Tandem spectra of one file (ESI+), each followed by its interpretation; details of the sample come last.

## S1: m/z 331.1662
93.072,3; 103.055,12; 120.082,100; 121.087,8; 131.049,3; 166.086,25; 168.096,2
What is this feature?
Composition C18H23N2O4+; not identified further. Class: Carboxylic acids and derivatives. Eluted at 45 s.
Assigned peaks: m/z 103.055 C8H7+; m/z 120.082 C8H10N+; m/z 166.086 C9H12NO2+
Ranked candidates for C9H11NO2 [2M+H]+: Phenylalanine, NC(Cc1ccccc1)C(=O)O (0.30); something else (0.70)

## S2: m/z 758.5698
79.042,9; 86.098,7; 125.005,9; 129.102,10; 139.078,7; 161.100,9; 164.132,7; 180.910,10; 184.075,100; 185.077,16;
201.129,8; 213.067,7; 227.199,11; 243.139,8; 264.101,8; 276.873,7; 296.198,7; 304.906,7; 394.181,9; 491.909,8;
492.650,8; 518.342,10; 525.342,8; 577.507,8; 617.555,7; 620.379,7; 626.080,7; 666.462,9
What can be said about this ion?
Composition C42H81NO8P+; not identified further. Class: Glycerophospholipids. Eluted at 413 s.
Assigned peaks: m/z 86.098 C5H12N+; m/z 201.129 C14H17O+; m/z 213.067 C10H14O3P+; m/z 227.199 C14H27O2+; m/z 243.139 C16H19O2+; m/z 296.198 C13H31NO4P+; m/z 617.555 C40H73O4+

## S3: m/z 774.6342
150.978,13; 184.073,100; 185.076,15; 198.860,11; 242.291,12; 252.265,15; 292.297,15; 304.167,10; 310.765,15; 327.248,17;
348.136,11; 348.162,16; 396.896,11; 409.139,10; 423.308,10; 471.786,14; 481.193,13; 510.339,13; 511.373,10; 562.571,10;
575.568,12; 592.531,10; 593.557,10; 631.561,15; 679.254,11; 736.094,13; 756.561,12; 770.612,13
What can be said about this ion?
ether phosphatidylcholine; PC O-36:1; C44H88NO7P; [M+H]+. Eluted at 431 s.
Assigned peaks: m/z 150.978 C3H4O5P+; m/z 184.073 C5H15NO4P+; m/z 304.167 C14H27NO4P+; m/z 511.373 C26H56O7P+; m/z 592.531 C37H70NO4+

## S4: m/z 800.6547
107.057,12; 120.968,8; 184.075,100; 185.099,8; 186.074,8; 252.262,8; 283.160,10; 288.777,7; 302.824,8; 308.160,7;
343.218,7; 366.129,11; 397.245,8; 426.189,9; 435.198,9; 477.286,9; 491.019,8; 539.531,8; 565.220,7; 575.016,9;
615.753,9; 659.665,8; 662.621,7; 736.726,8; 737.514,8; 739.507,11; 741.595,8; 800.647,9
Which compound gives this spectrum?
Level 3: PC O-38:2 | C46H90NO7P | [M+H]+. Eluted at 482 s.
Assigned peaks: m/z 120.968 C2H2O4P+; m/z 184.075 C12H10NO+; m/z 308.160 C13H27NO5P+; m/z 662.621 C39H85NO4P+; m/z 800.647 C46H91NO7P+ (precursor)

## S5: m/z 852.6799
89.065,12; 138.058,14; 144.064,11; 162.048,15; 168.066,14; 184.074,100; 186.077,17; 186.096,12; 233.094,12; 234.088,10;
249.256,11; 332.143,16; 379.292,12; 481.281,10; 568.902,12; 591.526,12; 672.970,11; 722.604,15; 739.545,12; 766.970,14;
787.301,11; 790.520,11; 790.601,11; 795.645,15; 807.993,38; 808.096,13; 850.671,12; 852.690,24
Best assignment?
ether phosphatidylcholine; PC O-42:4; C50H94NO7P; [M+H]+. Eluted at 498 s.
Assigned peaks: m/z 168.066 C8H10NO3+; m/z 184.074 C5H15NO4P+; m/z 234.088 C9H17NO4P+; m/z 249.256 C18H33+; m/z 852.690 C50H95NO7P+ (precursor)

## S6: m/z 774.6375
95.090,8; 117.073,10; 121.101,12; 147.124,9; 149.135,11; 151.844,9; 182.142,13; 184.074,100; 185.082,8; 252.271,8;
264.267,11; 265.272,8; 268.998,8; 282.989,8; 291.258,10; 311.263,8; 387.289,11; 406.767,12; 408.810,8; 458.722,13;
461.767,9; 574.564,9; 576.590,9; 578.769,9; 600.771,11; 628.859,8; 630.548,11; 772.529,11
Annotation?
Lipid: PC O-36:1 (C44H88NO7P, [M+H]+). Eluted at 801 s.
Assigned peaks: m/z 121.101 C9H13+; m/z 185.082 C9H13O4+; m/z 264.267 C18H34N+; m/z 387.289 C25H39O3+

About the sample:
Organism listed for the study: Homo sapiens
Acquired on: maXis
Study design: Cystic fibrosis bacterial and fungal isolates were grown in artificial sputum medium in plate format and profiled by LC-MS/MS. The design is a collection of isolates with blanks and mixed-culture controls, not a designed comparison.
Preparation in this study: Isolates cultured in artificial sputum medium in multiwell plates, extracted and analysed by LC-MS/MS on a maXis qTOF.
Medium: artificial sputum medium
Material: culture
Dataset: CF Strains ASM Media
Keywords: Cystic Fibrosis, isolates, pathogen
Accession: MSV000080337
